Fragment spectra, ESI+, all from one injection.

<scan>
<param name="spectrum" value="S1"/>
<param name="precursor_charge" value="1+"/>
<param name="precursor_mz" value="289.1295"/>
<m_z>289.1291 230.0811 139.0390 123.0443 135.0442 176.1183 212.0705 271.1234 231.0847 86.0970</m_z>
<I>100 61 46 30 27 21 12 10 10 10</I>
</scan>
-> C14H17N4O3+; most likely C14H16N4O3 as [M+H]+. No structure assigned. Estimated probability 0.77. Retention time: 39 s.
Fragment ions: 86.0970 C5H12N+; 123.0443 C7H7O2+; 135.0442 C8H7O2+; 139.0390 C7H7O3+; 176.1183 C10H14N3+; 212.0705 C13H10NO2+; 230.0811 C13H12NO3+; 289.1291 precursor

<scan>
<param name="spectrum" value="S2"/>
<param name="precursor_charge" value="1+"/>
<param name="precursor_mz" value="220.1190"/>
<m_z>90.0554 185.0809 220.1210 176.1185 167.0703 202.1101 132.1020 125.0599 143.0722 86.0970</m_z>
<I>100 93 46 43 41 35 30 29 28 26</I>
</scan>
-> C9H18NO5+; most likely C9H17NO5 as [M+H]+. No structure assigned. Estimated probability 0.91. Retention time: 40 s.
Fragment ions: 86.0970 C5H12N+; 90.0554 C3H8NO2+; 125.0599 C7H9O2+; 132.1020 C6H14NO2+; 167.0703 C9H11O3+; 185.0809 C9H13O4+

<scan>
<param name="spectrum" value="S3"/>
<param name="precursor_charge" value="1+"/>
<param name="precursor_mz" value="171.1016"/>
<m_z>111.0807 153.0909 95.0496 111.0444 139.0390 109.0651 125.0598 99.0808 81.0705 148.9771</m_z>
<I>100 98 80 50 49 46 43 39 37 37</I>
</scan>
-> Composition C9H15O3+; not identified further. Estimated probability 1.00. Retention time: 42 s.
Fragment ions: 81.0705 C6H9+; 95.0496 C6H7O+; 99.0808 C6H11O+; 109.0651 C7H9O+; 111.0444 C6H7O2+; 111.0807 C7H11O+; 125.0598 C7H9O2+

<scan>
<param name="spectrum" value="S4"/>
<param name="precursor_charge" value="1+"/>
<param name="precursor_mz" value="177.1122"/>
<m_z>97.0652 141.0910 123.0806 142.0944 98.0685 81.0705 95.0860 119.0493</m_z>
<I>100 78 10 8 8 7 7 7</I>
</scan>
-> C8H17O4+; most likely C8H16O4 as [M+H]+. No structure assigned. Estimated probability 0.97. Retention time: 43 s.
Fragment ions: 81.0705 C6H9+; 95.0860 C7H11+; 97.0652 C6H9O+; 141.0910 C8H13O2+
Candidates for C8H16O4 [M+H]+, with the chance of each: CC(O)C1(O)CCC(O)OC1C (in silico) (0.18); 2,3-Dihydropyrenophorolic acid, CC(O)CCC(O)CCC(=O)O (0.04); not listed (0.78)

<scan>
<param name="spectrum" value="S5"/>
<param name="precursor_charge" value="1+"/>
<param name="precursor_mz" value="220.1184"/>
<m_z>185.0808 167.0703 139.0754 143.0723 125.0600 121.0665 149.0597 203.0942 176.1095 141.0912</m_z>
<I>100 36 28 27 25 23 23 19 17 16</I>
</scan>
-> C9H18NO5+; most likely C9H14O5 as [M+NH4]+. No structure assigned. Estimated probability 0.96. Retention time: 46 s.
Fragment ions: 125.0600 C7H9O2+; 139.0754 C8H11O2+; 141.0912 C8H13O2+; 149.0597 C9H9O2+; 167.0703 C9H11O3+; 185.0808 C9H13O4+
Candidates for C9H14O5 [M+NH4]+, with the chance of each: 3-hydroxy-4-(6-oxooxan-2-yl)butanoic acid, O=C(O)CC(O)CC1CCCC(=O)O1 (0.04); 4-oxononanedioic acid, O=C(O)CCCCC(=O)CCC(=O)O (0.04); O=C(O)CCC1CCC(CC(=O)O)O1 (in silico) (0.03); not listed (0.89)

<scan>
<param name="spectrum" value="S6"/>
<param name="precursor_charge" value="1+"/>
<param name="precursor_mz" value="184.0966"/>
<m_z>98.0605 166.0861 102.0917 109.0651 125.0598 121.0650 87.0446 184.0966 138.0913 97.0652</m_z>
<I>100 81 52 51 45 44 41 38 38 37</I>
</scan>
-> Composition C9H14NO3+; not identified further. Estimated probability 1.00. Retention time: 46 s.
Fragment ions: 87.0446 C4H7O2+; 97.0652 C6H9O+; 98.0605 C5H8NO+; 102.0917 C5H12NO+; 109.0651 C7H9O+; 121.0650 C8H9O+; 125.0598 C7H9O2+; 138.0913 C8H12NO+; 166.0861 C9H12NO2+; 184.0966 precursor

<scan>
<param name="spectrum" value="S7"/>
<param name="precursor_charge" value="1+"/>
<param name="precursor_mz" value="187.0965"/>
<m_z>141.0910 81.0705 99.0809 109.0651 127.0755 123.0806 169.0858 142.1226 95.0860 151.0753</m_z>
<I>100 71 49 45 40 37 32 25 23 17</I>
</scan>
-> C9H15O4+; most likely C9H14O4 as [M+H]+. No structure assigned. Estimated probability 0.94. Retention time: 48 s.
Fragment ions: 81.0705 C6H9+; 95.0860 C7H11+; 99.0809 C6H11O+; 109.0651 C7H9O+; 127.0755 C7H11O2+; 141.0910 C8H13O2+; 151.0753 C9H11O2+; 169.0858 C9H13O3+

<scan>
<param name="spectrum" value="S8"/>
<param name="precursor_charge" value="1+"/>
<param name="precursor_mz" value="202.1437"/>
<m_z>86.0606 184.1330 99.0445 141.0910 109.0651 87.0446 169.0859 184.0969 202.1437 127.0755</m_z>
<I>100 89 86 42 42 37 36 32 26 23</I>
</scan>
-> C10H20NO3+; most likely C10H19NO3 as [M+H]+. No structure assigned. Estimated probability 0.97. Retention time: 49 s.
Fragment ions: 86.0606 C4H8NO+; 87.0446 C4H7O2+; 99.0445 C5H7O2+; 109.0651 C7H9O+; 127.0755 C7H11O2+; 141.0910 C8H13O2+; 184.1330 C10H18NO2+; 202.1437 precursor

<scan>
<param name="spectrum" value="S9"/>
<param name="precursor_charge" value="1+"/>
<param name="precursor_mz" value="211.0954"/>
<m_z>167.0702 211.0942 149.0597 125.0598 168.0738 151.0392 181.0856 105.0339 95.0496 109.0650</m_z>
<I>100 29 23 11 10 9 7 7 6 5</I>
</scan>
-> Formula only (level 4): ion C11H15O4+; adduct uncertain. Retention time: 49 s.
Fragment ions: 95.0496 C6H7O+; 105.0339 C7H5O+; 109.0650 C7H9O+; 125.0598 C7H9O2+; 149.0597 C9H9O2+; 151.0392 C8H7O3+; 167.0702 C9H11O3+; 181.0856 C10H13O3+; 211.0942 precursor

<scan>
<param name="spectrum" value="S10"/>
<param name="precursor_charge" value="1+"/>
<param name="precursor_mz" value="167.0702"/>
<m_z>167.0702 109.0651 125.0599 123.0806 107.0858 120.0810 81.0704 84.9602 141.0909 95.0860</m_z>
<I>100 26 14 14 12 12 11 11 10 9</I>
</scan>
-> The ion is best explained as C9H11O3+. Retention time: 51 s.
Fragment ions: 81.0704 C6H9+; 95.0860 C7H11+; 109.0651 C7H9O+; 125.0599 C7H9O2+; 167.0702 precursor

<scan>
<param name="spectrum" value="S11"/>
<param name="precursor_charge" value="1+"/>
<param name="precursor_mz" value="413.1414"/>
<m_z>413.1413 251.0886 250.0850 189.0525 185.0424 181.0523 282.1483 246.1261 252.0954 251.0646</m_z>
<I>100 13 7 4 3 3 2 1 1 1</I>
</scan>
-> C17H26NaO10+; most likely C17H26O10 as [M+Na]+. No structure assigned. Estimated probability 0.95. Retention time: 52 s.
Fragment ions: 185.0424 C6H10NaO5+; 189.0525 C9H10NaO3+; 251.0886 C11H16NaO5+; 413.1413 precursor
Candidates for C17H26O10 [M+Na]+, with the chance of each: COc1cc(CC(O)CO)cc(OC)c1OC1OC(CO)C(O)C(O)C1O (0.48); not listed (0.52)

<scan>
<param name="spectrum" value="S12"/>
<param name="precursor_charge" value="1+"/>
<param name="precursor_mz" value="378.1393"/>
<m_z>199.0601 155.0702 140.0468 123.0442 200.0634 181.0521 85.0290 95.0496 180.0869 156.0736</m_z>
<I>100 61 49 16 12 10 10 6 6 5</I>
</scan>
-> Glucosyringic acid, COc1cc(C(=O)O)cc(OC)c1OC1OC(CO)C(O)C(O)C1O or a close isomer (C15H20O10, [M+NH4]+). Likely class: Tannins. Estimated probability 0.94. Retention time: 54 s.
Fragment ions: 85.0290 C4H5O2+; 95.0496 C6H7O+; 123.0442 C7H7O2+; 140.0468 C7H8O3+•; 155.0702 C8H11O3+; 180.0869 C6H14NO5+; 199.0601 C9H11O5+
Candidates for C15H20O10 [M+NH4]+, with the chance of each: Glucosyringic acid, COc1cc(C(=O)O)cc(OC)c1OC1OC(CO)C(O)C(O)C1O (0.40); Benzoic acid + 1O, 2MeO, O-Hex, COc1cc(C(=O)OC2OC(CO)C(O)C(O)C2O)cc(OC)c1O (0.12); not listed (0.48)

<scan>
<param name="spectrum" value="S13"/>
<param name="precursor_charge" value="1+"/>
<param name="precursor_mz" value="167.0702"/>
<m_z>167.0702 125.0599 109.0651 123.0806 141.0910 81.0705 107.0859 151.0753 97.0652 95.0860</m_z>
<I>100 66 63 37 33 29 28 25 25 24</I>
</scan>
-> Formula only (level 4): ion C9H11O3+; adduct uncertain. Retention time: 57 s.
Fragment ions: 81.0705 C6H9+; 95.0860 C7H11+; 97.0652 C6H9O+; 109.0651 C7H9O+; 125.0599 C7H9O2+; 167.0702 precursor

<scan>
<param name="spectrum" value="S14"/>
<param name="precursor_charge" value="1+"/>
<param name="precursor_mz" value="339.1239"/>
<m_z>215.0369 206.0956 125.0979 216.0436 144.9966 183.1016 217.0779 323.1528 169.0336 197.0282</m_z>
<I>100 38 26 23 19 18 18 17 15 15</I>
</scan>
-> No annotation. Retention time: 60 s.

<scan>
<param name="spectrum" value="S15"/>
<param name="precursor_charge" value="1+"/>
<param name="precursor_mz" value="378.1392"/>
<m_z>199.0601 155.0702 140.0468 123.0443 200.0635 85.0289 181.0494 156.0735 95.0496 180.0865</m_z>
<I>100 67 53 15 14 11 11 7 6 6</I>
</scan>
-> Glucosyringic acid, COc1cc(C(=O)O)cc(OC)c1OC1OC(CO)C(O)C(O)C1O or a close isomer (C15H20O10, [M+NH4]+). Likely class: Tannins. Estimated probability 0.94. Retention time: 60 s.
Fragment ions: 85.0289 C4H5O2+; 95.0496 C6H7O+; 123.0443 C7H7O2+; 140.0468 C7H8O3+•; 155.0702 C8H11O3+; 180.0865 C6H14NO5+; 181.0494 C9H9O4+; 199.0601 C9H11O5+
Candidates for C15H20O10 [M+NH4]+, with the chance of each: Glucosyringic acid, COc1cc(C(=O)O)cc(OC)c1OC1OC(CO)C(O)C(O)C1O (0.40); Benzoic acid + 1O, 2MeO, O-Hex, COc1cc(C(=O)OC2OC(CO)C(O)C(O)C2O)cc(OC)c1O (0.12); not listed (0.48)

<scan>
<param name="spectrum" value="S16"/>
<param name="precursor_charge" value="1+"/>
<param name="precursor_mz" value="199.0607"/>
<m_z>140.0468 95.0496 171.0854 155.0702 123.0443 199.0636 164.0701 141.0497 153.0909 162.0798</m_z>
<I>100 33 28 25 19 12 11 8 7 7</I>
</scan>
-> [M+H]+ of C9H10O5. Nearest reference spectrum Syringic acid, COc1cc(C(=O)O)cc(OC)c1O; the fit is partial, so an isomer is as likely. Possibly an in-source product of S15. Retention time: 60 s.
Fragment ions: 95.0496 C6H7O+; 123.0443 C7H7O2+; 140.0468 C7H8O3+•; 155.0702 C8H11O3+

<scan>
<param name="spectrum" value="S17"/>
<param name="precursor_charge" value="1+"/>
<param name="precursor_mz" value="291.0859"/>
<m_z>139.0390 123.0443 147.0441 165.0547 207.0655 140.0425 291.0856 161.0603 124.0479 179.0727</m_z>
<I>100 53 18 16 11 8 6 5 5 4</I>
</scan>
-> [M+H]+ of epicatechin (C15H14O6); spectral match. Oc1cc(O)c2c(c1)OC(c1ccc(O)c(O)c1)C(O)C2 Alternative with the same formula: 3`,4,4`,5,7-Pentahydroxyflavan (Oc1cc(O)c2c(c1)OC(c1ccc(O)c(O)c1)CC2O). Retention time: 62 s.
Fragment ions: 123.0443 C7H7O2+; 139.0390 C7H7O3+; 147.0441 C9H7O2+; 161.0603 C10H9O2+; 165.0547 C9H9O3+; 207.0655 C11H11O4+; 291.0856 precursor

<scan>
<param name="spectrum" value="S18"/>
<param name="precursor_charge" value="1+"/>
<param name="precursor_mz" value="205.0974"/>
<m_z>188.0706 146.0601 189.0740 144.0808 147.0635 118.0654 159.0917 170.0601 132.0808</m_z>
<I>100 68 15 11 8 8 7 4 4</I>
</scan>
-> [M+H]+, C11H12N2O2, NC(Cc1c[nH]c2ccccc12)C(=O)O, Tryptophan [level 2] Ambiguous: O=C(O)CNCc1c[nH]c2ccccc12 fits too. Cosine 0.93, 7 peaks. Retention time: 63 s.
Fragment ions: 118.0654 C8H8N+; 132.0808 C9H10N+; 144.0808 C10H10N+; 146.0601 C9H8NO+; 159.0917 C10H11N2+; 170.0601 C11H8NO+; 188.0706 C11H10NO2+

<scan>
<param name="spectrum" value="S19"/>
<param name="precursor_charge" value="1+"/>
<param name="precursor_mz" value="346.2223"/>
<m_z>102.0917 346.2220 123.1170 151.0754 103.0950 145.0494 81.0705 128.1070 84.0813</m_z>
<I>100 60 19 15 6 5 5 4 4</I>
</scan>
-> C17H32NO6+; most likely C17H31NO6 as [M+H]+. No structure assigned. Estimated probability 0.98. Retention time: 70 s.
Fragment ions: 81.0705 C6H9+; 102.0917 C5H12NO+; 123.1170 C9H15+; 145.0494 C6H9O4+; 151.0754 C9H11O2+; 346.2220 precursor
Candidates for C17H31NO6 [M+H]+, with the chance of each: CC1(C)CC(OC(=O)CCC(=O)OCCO)CC(C)(C)N1CCO (in silico) (0.16); CC1(C)CC(OCCOC(=O)CCC(=O)O)CC(C)(C)N1CCO (in silico) (0.05); not listed (0.79)

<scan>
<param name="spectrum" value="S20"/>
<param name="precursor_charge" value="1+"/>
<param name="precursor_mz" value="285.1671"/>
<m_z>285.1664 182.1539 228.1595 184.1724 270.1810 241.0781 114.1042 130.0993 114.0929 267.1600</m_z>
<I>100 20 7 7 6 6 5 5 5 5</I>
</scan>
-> Unknown. Retention time: 71 s.

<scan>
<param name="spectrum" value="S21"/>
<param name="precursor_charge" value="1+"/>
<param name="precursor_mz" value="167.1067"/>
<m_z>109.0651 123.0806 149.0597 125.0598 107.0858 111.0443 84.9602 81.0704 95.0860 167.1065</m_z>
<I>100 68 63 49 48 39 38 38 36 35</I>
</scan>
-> C10H15O2+; most likely C10H14O2 as [M+H]+. No structure assigned. Estimated probability 0.91. Retention time: 71 s.
Fragment ions: 81.0704 C6H9+; 95.0860 C7H11+; 107.0858 C8H11+; 109.0651 C7H9O+; 111.0443 C6H7O2+; 125.0598 C7H9O2+; 167.1065 precursor

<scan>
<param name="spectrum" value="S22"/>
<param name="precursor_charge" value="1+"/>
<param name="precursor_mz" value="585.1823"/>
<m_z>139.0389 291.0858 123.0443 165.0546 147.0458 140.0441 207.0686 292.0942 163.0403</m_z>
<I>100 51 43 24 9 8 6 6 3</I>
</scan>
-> Composition C26H33O15+; not identified further. Likely class: Flavonoids. Estimated probability 1.00. Retention time: 72 s.
Fragment ions: 123.0443 C7H7O2+; 139.0389 C7H7O3+; 165.0546 C9H9O3+; 291.0858 C15H15O6+

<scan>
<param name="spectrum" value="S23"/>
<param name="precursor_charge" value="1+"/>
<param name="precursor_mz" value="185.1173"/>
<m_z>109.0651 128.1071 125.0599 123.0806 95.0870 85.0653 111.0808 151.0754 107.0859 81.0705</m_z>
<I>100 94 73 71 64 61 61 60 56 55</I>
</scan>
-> C10H17O3+; most likely C10H16O3 as [M+H]+. No structure assigned. Estimated probability 0.94. Retention time: 73 s.
Fragment ions: 81.0705 C6H9+; 85.0653 C5H9O+; 107.0859 C8H11+; 109.0651 C7H9O+; 111.0808 C7H11O+; 125.0599 C7H9O2+; 151.0754 C9H11O2+

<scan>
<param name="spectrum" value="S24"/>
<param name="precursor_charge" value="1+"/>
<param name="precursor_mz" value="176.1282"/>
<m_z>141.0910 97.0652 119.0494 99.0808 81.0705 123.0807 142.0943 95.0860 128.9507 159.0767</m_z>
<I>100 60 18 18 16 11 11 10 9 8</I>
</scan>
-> C8H18NO3+; most likely C8H14O3 as [M+NH4]+. No structure assigned. Estimated probability 0.98. Retention time: 73 s.
Fragment ions: 81.0705 C6H9+; 95.0860 C7H11+; 97.0652 C6H9O+; 99.0808 C6H11O+; 141.0910 C8H13O2+

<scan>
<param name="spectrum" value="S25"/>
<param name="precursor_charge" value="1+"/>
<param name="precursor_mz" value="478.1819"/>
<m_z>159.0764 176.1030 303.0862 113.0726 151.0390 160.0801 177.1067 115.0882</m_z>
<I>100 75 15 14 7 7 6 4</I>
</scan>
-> Unknown. Retention time: 74 s.

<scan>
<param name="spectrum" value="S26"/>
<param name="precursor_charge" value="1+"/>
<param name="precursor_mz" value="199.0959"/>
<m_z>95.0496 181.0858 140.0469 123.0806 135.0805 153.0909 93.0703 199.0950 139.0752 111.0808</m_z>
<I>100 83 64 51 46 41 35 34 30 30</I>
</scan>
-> C10H15O4+; most likely C10H14O4 as [M+H]+. No structure assigned. Estimated probability 0.94. Retention time: 74 s.
Fragment ions: 93.0703 C7H9+; 95.0496 C6H7O+; 111.0808 C7H11O+; 139.0752 C8H11O2+; 140.0469 C7H8O3+•; 181.0858 C10H13O3+; 199.0950 precursor

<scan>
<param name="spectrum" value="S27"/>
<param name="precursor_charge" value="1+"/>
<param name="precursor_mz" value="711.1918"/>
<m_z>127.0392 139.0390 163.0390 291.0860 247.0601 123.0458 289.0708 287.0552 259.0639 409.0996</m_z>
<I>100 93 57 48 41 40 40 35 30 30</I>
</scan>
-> C35H35O16+; most likely C35H34O16 as [M+H]+. No structure assigned. Estimated probability 0.96. Retention time: 75 s.
Fragment ions: 127.0392 C6H7O3+; 139.0390 C7H7O3+; 163.0390 C9H7O3+; 247.0601 C13H11O5+; 287.0552 C15H11O6+; 289.0708 C15H13O6+; 291.0860 C15H15O6+; 409.0996 C15H21O13+
Candidates for C35H34O16 [M+H]+, with the chance of each: Oc1cc(O)c2c(c1)OC(c1ccc(O)c(O)c1)C(OC1OCC(O)C(O)C1O)C2c1c(O)cc(O)c2c1OC(c1ccc(O)c(O)c1)C(O)C2 (in silico) (0.16); Oc1cc(O)c2c(c1)OC(c1ccc(O)c(O)c1)C(O)C2c1c(OC2OCC(O)C(O)C2O)cc(O)c2c1OC(c1ccc(O)c(O)c1)C(O)C2 (0.06); not listed (0.78)

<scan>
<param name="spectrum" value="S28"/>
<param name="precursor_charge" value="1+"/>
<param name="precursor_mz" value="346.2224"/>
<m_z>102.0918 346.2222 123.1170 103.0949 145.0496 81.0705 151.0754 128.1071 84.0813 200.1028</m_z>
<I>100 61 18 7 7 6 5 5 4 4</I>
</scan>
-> C17H32NO6+; most likely C17H31NO6 as [M+H]+. No structure assigned. Estimated probability 0.98. Retention time: 76 s.
Fragment ions: 81.0705 C6H9+; 84.0813 C5H10N+; 102.0918 C5H12NO+; 123.1170 C9H15+; 128.1071 C7H14NO+; 145.0496 C6H9O4+; 151.0754 C9H11O2+; 346.2222 precursor
Candidates for C17H31NO6 [M+H]+, with the chance of each: CC1(C)CC(OC(=O)CCC(=O)OCCO)CC(C)(C)N1CCO (in silico) (0.16); CC1(C)CC(OCCOC(=O)CCC(=O)O)CC(C)(C)N1CCO (in silico) (0.05); not listed (0.79)

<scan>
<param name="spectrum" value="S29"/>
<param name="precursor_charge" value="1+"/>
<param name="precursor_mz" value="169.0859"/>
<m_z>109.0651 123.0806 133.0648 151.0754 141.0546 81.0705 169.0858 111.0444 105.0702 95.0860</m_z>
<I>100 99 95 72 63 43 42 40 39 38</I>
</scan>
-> Composition C9H13O3+; not identified further. Estimated probability 1.00. Retention time: 77 s.
Fragment ions: 81.0705 C6H9+; 95.0860 C7H11+; 105.0702 C8H9+; 109.0651 C7H9O+; 111.0444 C6H7O2+; 133.0648 C9H9O+; 141.0546 C7H9O3+; 151.0754 C9H11O2+; 169.0858 precursor

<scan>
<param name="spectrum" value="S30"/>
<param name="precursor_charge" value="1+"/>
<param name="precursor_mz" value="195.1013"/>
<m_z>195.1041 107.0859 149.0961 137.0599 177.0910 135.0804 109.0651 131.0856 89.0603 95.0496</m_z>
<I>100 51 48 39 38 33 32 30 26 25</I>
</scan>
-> No annotation. Retention time: 78 s.

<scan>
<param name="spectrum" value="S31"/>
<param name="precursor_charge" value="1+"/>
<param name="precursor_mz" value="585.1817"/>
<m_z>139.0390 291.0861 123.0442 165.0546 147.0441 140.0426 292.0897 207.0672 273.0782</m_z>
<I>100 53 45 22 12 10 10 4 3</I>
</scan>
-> Composition C26H33O15+; not identified further. Likely class: Flavonoids. Estimated probability 1.00. Retention time: 79 s.
Fragment ions: 123.0442 C7H7O2+; 139.0390 C7H7O3+; 147.0441 C9H7O2+; 165.0546 C9H9O3+; 291.0861 C15H15O6+

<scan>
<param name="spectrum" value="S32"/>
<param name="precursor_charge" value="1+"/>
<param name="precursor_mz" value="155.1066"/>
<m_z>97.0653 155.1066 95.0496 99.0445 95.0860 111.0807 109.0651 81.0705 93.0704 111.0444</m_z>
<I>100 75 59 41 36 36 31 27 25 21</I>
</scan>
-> C9H15O2+; most likely C9H14O2 as [M+H]+. No structure assigned. Estimated probability 0.84. Retention time: 79 s.
Fragment ions: 81.0705 C6H9+; 93.0704 C7H9+; 95.0496 C6H7O+; 95.0860 C7H11+; 97.0653 C6H9O+; 99.0445 C5H7O2+; 109.0651 C7H9O+; 111.0444 C6H7O2+; 111.0807 C7H11O+; 155.1066 precursor

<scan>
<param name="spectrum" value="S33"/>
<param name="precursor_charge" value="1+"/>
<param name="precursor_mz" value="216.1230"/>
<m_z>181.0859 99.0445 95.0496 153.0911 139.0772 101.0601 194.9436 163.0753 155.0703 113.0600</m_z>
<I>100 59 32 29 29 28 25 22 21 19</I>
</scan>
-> C10H18NO4+; most likely C10H14O4 as [M+NH4]+. No structure assigned. Estimated probability 0.97. Retention time: 79 s.
Fragment ions: 95.0496 C6H7O+; 99.0445 C5H7O2+; 101.0601 C5H9O2+; 113.0600 C6H9O2+; 155.0703 C8H11O3+; 163.0753 C10H11O2+; 181.0859 C10H13O3+
Candidates for C10H14O4 [M+NH4]+, with the chance of each: 1-(2-methyl-5-oxooxolan-2-yl)pentane-1,4-dione, CC(=O)CCC(=O)C1(C)CCC(=O)O1 (0.23); CC1C2OC3(C)CC(=O)C1CC3(O)O2 (0.03); not listed (0.74)

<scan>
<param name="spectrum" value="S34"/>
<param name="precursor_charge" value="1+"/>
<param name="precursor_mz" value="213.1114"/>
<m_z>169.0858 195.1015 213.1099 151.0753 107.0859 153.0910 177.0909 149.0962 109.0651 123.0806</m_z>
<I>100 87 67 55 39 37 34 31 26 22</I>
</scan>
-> No annotation. Retention time: 80 s.

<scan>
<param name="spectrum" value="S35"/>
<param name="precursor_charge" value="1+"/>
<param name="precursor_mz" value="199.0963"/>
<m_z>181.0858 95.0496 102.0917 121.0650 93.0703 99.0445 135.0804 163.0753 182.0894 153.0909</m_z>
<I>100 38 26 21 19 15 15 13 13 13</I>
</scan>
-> Composition C10H15O4+; not identified further. Estimated probability 1.00. Retention time: 80 s.
Fragment ions: 93.0703 C7H9+; 95.0496 C6H7O+; 99.0445 C5H7O2+; 121.0650 C8H9O+; 163.0753 C10H11O2+; 181.0858 C10H13O3+

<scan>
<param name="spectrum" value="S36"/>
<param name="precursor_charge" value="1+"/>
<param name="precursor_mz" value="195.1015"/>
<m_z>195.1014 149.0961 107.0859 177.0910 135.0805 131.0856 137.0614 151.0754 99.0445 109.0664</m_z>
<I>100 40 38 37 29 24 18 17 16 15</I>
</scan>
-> Composition C11H15O3+; not identified further. Estimated probability 1.00. Retention time: 84 s.
Fragment ions: 99.0445 C5H7O2+; 107.0859 C8H11+; 131.0856 C10H11+; 151.0754 C9H11O2+; 177.0910 C11H13O2+; 195.1014 precursor

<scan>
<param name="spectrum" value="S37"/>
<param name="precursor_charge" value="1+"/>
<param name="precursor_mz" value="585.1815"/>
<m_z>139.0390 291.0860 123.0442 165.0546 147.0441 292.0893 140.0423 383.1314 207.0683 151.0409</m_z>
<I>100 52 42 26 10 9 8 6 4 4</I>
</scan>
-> C26H33O15+; most likely C26H32O15 as [M+H]+. No structure assigned. Likely class: Flavonoids. Estimated probability 0.98. Retention time: 85 s.
Fragment ions: 123.0442 C7H7O2+; 139.0390 C7H7O3+; 147.0441 C9H7O2+; 165.0546 C9H9O3+; 291.0860 C15H15O6+

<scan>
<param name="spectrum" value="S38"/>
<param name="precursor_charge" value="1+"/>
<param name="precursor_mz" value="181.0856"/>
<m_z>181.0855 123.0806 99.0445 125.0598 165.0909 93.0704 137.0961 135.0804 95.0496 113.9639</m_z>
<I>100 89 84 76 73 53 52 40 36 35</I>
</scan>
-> Ion formula probably C10H13O3+. Estimated probability 0.88. Retention time: 86 s.
Fragment ions: 93.0704 C7H9+; 95.0496 C6H7O+; 99.0445 C5H7O2+; 125.0598 C7H9O2+; 137.0961 C9H13O+; 181.0855 precursor

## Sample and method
Study organism: Bike
Acquired on: Q Exactive
Study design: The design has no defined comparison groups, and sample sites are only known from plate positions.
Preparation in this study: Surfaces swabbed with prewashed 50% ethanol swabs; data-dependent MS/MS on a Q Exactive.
Sample: setting: bike and helmet surfaces; extract: 50% ethanol swab; material: swab of bike, helmet or lock surface
Data set: Wide MS Course Human Habitat Group 1
Accession: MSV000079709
